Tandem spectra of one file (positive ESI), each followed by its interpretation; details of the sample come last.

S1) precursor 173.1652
strong (>30%): 86.097 [C5H12N+] 156.138 [C9H18NO+] 173.165 [C9H21N2O+ precursor]
medium (5-30%): 70.066 [C4H8N+] 71.049 [C4H7O+] 84.081 [C5H10N+] 87.056 [C3H7N2O+] 100.076 [C5H10NO+] 103.123 [C5H15N2+] 116.071 128.071 128.107 [C7H14NO+]
Interpretation: C9H21N2O+; most likely C9H20N2O as [M+H]+. No structure assigned. Confidence 0.96. Retention time: 29 s.

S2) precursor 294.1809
strong (>30%): 84.081 [C5H10N+] 130.087 [C6H12NO2+] 294.181 [C15H24N3O3+ precursor]
medium (5-30%): 60.045 [C2H6NO+] 72.081 [C4H10N+] 85.065 [C5H9O+] 86.097 [C5H12N+] 114.066 [C4H8N3O+] 120.081 [C8H10N+] 123.079 123.092 [C7H11N2+] 126.092 [C7H12NO+] 251.103
weak (<5%): 81.034 [C5H5O+] 129.102 [C6H13N2O+] 184.237 232.098 259.152
Interpretation: Tentative composition C15H24N3O3+. Confidence 0.74. Retention time: 30 s.

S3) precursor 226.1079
strong (>30%): 126.055 [C6H8NO2+] 226.107 [C11H16NO4+ precursor]
medium (5-30%): 70.066 [C4H8N+] 84.045 [C4H6NO+] 84.081 [C5H10N+] 108.045 [C6H6NO+] 116.071 [C5H10NO2+] 136.076 [C8H10NO+] 138.055 [C7H8NO2+] 152.071 [C8H10NO2+] 162.092 [C10H12NO+] 180.065 [C9H10NO3+] 180.101 [C10H14NO2+] 181.097 208.061 208.097 [C11H14NO3+] 209.092
weak (<5%): 87.044 [C4H7O2+]
Interpretation: C11H16NO4+; most likely C11H15NO4 as [M+H]+. No structure assigned. Confidence 0.75. Retention time: 31 s.

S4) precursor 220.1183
strong (>30%): 90.055 [C3H8NO2+] 202.107 [C9H16NO4+]
medium (5-30%): 72.045 [C3H6NO+] 85.065 [C5H9O+] 98.024 [C4H4NO2+] 103.075 [C5H11O2+ (*C(O)C(C)(C)CO)] 116.034 [C4H6NO3+ (*C(=O)NCCC(=O)O)] 124.076 [C7H10NO+] 142.087 [C7H12NO2+] 184.097 [C9H14NO3+] 220.118 [C9H18NO5+ precursor]
weak (<5%): 95.049 [C6H7O+]
Interpretation: pantothenic acid, C9H17NO5, [M+H]+, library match (level 2). SMILES CC(C)(CO)C(O)C(=O)NCCC(=O)O No standard was run, so an isomer is possible. Retention time: 32 s.

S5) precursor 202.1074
strong (>30%): 142.086 [C7H12NO2+] 184.097 [C9H14NO3+] 202.108 [C9H16NO4+ precursor]
medium (5-30%): 69.070 [C5H9+] 72.045 [C3H6NO+] 73.029 [C3H5O2+] 85.065 [C5H9O+] 86.097 [C5H12N+] 95.049 [C6H7O+] 98.024 [C4H4NO2+] 100.039 [C4H6NO2+] 113.060 [C6H9O2+] 116.034 [C4H6NO3+] 124.076 [C7H10NO+] 160.098 [C7H14NO3+]
weak (<5%): 70.029 [C3H4NO+] 138.092 [C8H12NO+] 156.102 [C8H14NO2+]
Interpretation: The ion is C9H16NO4+. Confidence 1.00. Retention time: 33 s.

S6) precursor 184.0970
strong (>30%): 124.076 [C7H10NO+] 184.097 [C9H14NO3+ precursor]
medium (5-30%): 86.097 [C5H12N+] 95.049 [C6H7O+] 138.055 [C7H8NO2+] 142.086 [C7H12NO2+] 166.050 166.086 [C9H12NO2+]
weak (<5%): 113.060 [C6H9O2+] 131.070 [C6H11O3+]
Interpretation: The ion is C9H14NO3+. Confidence 1.00. Retention time: 33 s.

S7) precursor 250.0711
strong (>30%): 208.061 [C10H10NO4+] 250.071 [C12H12NO5+ precursor]
medium (5-30%): 72.081 84.081 180.066 [C9H10NO3+] 190.050 [C10H8NO3+] 204.065 [C11H10NO3+] 232.060 [C12H10NO4+]
weak (<5%): 194.082 [C10H12NO3+] 233.063
Interpretation: The ion is C12H12NO5+. Confidence 1.00. Retention time: 34 s.

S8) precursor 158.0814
strong (>30%): 84.045 [C4H6NO+] 86.097 [C5H12N+] 112.076 [C6H10NO+] 125.003 158.081 [C7H12NO3+ precursor]
medium (5-30%): 70.065 [C4H8N+] 84.081 [C5H10N+] 97.008 106.992 112.112
weak (<5%): 55.935 56.050 [C3H6N+] 69.070 [C5H9+] 114.001 141.001
Interpretation: The ion is C7H12NO3+. Class: Carboxylic acids and derivatives. Confidence 1.00. Retention time: 34 s.
Structure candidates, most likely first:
- 10% 2-(ethylamino)pentanedioic acid, CCNC(CCC(=O)O)C(=O)O as [M+H-H2O]+
- 6% 1-ethyl-5-oxopyrrolidine-2-carboxylic acid, CCN1C(=O)CCC1C(=O)O as [M+H]+
- 84% not listed

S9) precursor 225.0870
strong (>30%): 136.076 [C8H10NO+] 180.066 [C9H10NO3+] 182.081 [C9H12NO3+] 208.061 [C10H10NO4+]
medium (5-30%): 84.081 [C5H10N+] 161.071 [C9H9N2O+] 207.077 [C10H11N2O3+] 225.088 [C10H13N2O4+ precursor]
Interpretation: C10H13N2O4+; most likely C10H12N2O4 as [M+H]+. No structure assigned. Confidence 0.84. Retention time: 35 s.

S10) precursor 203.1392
strong (>30%): 86.097 [C5H12N+] 132.102 [C6H14NO2+]
medium (5-30%): 67.070 70.066 [C4H8N+] 84.044 [C4H6NO+] 84.081 [C5H10N+] 95.095 109.064 [C7H9O+] 126.055 [C6H8NO2+] 157.077 157.799 185.103
Interpretation: The ion is C9H19N2O3+. Class: Carboxylic acids and derivatives. Confidence 1.00. Retention time: 36 s.
Structure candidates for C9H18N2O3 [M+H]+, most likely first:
- 12% Ala-Ile, CCC(C)C(NC(=O)C(C)N)C(=O)O
- 6% Ala-Leu, CC(C)CC(NC(=O)C(C)N)C(=O)O
- 82% not listed

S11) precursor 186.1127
strong (>30%): 69.070 [C5H9+] 100.039 [C4H6NO2+] 186.112 [C9H16NO3+ precursor]
medium (5-30%): 84.081 [C5H10N+] 86.097 [C5H12N+] 118.050 [C4H8NO3+] 130.050 [C5H8NO3+] 138.055 [C7H8NO2+] 168.102 [C9H14NO2+]
weak (<5%): 58.066 [C3H8N+] 101.024 [C4H5O3+] 122.027 180.815
Interpretation: The ion is C9H16NO3+. Confidence 1.00. Retention time: 37 s.

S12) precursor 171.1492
strong (>30%): 72.045 [C3H6NO+] 89.071 [C3H9N2O+] 171.149 [C9H19N2O+ precursor]
medium (5-30%): 56.905 61.964 86.097 [C5H12N+]
Interpretation: C9H19N2O+; most likely C9H18N2O as [M+H]+. No structure assigned. Confidence 0.93. Retention time: 38 s.
Structure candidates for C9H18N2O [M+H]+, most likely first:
- 25% 3-Cyclohexyl-1,1-dimethylurea, CN(C)C(=O)NC1CCCCC1
- 75% not listed

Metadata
Source: Mus musculus
Instrument: Q Exactive
Study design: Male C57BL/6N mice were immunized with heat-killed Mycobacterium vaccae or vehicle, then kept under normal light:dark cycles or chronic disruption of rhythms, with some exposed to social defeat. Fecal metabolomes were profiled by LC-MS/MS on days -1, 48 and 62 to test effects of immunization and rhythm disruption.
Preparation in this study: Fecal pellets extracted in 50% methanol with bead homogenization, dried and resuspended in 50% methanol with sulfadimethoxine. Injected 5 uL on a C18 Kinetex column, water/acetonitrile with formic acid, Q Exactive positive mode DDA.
Run details: social defeat: SD; material: feces; setting: chronic disruption of rhythms; time: day -1; strain: C57BL/6N; latitude and longitude as deposited: 40.10 N, 107.25 W; method: C18 reverse phase, positive mode, Q Exactive; treatment: vehicle (borate-buffered saline)
Title: ONR Primary - Stool
Repository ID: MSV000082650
